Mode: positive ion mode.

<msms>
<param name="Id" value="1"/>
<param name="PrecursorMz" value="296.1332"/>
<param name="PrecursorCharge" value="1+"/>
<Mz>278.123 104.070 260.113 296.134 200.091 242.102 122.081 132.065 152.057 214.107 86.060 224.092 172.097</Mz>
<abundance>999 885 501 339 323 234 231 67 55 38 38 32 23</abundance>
<label>"C11H20NO7+ (H2O lost)" "C4H10NO2+ (C7H12O6 lost)" "C11H18NO6+ (2 H2O lost)" "C11H22NO8+ precursor" "C9H14NO4+ (C2H8O4 lost)" "C11H16NO5+ (3 H2O lost)" "C4H12NO3+ (C7H10O5 lost)" "C5H10NO3+ (C6H12O5 lost)" "" "C10H16NO4+ (CH6O4 lost)" "C4H8NO+" "C11H14NO4+ (H8O4 lost)" "C8H14NO3+ (C3H8O5 lost)"</label>
</msms>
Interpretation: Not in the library, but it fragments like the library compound (O=CC(NCC(O)C(O)CO)C(O)C(O)C(O)CO) offset by +12.0000 = +C. So [M+H]+ of C11H21NO8. The formula is firmer than the structure. RT 0.4 min.

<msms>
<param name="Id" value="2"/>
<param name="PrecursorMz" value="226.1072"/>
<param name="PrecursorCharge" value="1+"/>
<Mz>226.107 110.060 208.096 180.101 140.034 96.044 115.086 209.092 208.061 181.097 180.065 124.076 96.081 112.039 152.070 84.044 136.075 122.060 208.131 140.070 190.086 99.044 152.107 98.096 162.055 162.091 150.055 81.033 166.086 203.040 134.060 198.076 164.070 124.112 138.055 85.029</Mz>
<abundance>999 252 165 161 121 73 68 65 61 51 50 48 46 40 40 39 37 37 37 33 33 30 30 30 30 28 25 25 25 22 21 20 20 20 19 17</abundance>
<label>"C11H16NO4+ precursor" "C6H8NO+ (C5H8O3 lost)" "C11H14NO3+ (H2O lost)" "C10H14NO2+ (CH2O2 lost)" "C6H6NO3+ (C5H10O lost)" "C5H6NO+ (C6H10O3 lost)" "" "" "" "" "C9H10NO3+ (C2H6O lost)" "C7H10NO+ (C4H6O3 lost)" "C6H10N+ (C5H6O4 lost)" "C5H6NO2+ (C6H10O2 lost)" "C8H10NO2+ (C3H6O2 lost)" "C4H6NO+ (C7H10O3 lost)" "C8H10NO+ (C3H6O3 lost)" "C7H8NO+ (C4H8O3 lost)" "" "C7H10NO2+ (C4H6O2 lost)" "C11H12NO2+ (2 H2O lost)" "C5H7O2+ (C6H9NO2 lost)" "C9H14NO+ (C2H2O3 lost)" "C6H12N+ (C5H4O4 lost)" "C9H8NO2+ (C2H8O2 lost)" "C10H12NO+ (CH2O2 + H2O lost)" "C8H8NO2+ (C3H8O2 lost)" "C5H5O+ (C6H11NO3 lost)" "C9H12NO2+ (C2H4O2 lost)" "" "C8H8NO+ (C3H8O3 lost)" "C9H12NO4+ (C2H4 lost)" "C9H10NO2+ (C2H6O2 lost)" "C8H14N+ (C3H2O4 lost)" "C7H8NO2+ (C4H8O2 lost)" "C4H5O2+ (C7H11NO2 lost)"</label>
</msms>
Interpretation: C11H16NO4+; most likely C11H15NO4 as [M+H]+. No structure assigned. (p = 0.84). RT 0.4 min.

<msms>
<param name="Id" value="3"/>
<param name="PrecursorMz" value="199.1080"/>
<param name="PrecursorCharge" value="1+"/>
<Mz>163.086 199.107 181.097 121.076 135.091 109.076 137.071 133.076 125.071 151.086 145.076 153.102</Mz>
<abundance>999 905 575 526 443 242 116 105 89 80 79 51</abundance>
<label>"C9H11N2O+ (2 H2O lost)" "C9H15N2O3+ precursor" "C9H13N2O2+ (H2O lost)" "C7H9N2+ (C2H6O3 lost)" "" "C6H9N2+ (C3H6O3 lost)" "C7H9N2O+ (C2H6O2 lost)" "C8H9N2+ (CH6O3 lost)" "C6H9N2O+ (C3H6O2 lost)" "C8H11N2O+ (CH4O2 lost)" "C9H9N2+ (3 H2O lost)" "C8H13N2O+ (CH2O2 lost)"</label>
</msms>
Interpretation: C9H15N2O3+; most likely C9H14N2O3 as [M+H]+. No structure assigned. Class: Diazines. (p = 0.99). RT 0.4 min.
Chance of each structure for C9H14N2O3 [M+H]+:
  2-Methyl-3-(2',3',4'-trihydroxybutyl)pyrazine, Cc1nccnc1CC(O)C(O)CO: 0.26
  4-(6-methylpyrazin-2-yl)butane-1,2,3-triol, Cc1cncc(CC(O)C(O)CO)n1: 0.22
  something else: 0.52

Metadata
Species named by the depositors: Homo sapiens
MS platform: Q Exactive
Study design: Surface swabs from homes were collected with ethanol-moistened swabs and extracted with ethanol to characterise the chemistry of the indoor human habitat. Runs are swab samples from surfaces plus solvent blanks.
Setting: house
Material: surface swab
Extract: ethanol
Study: Homechem LCMS data
Keywords: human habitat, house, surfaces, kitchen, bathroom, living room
